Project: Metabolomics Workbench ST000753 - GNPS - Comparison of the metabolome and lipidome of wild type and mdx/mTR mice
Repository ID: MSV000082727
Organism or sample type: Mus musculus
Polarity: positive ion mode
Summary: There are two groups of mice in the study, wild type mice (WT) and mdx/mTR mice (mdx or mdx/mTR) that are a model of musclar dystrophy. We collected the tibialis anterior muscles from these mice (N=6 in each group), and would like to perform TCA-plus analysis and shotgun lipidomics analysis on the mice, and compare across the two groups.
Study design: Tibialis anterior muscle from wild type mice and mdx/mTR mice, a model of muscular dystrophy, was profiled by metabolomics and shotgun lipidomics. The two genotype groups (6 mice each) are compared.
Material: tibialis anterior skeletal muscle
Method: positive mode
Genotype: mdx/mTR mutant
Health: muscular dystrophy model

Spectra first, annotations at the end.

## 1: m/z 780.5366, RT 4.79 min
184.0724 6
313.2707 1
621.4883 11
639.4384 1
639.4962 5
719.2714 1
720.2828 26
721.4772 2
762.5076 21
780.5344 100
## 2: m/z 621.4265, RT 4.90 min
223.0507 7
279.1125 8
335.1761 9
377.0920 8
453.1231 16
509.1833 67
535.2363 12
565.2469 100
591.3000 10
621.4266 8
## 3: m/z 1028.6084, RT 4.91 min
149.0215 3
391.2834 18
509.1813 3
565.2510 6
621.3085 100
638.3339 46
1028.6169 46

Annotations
1 (780.5366): Unknown.
2 (621.4265): Unknown.
3 (1028.6084): Unknown.
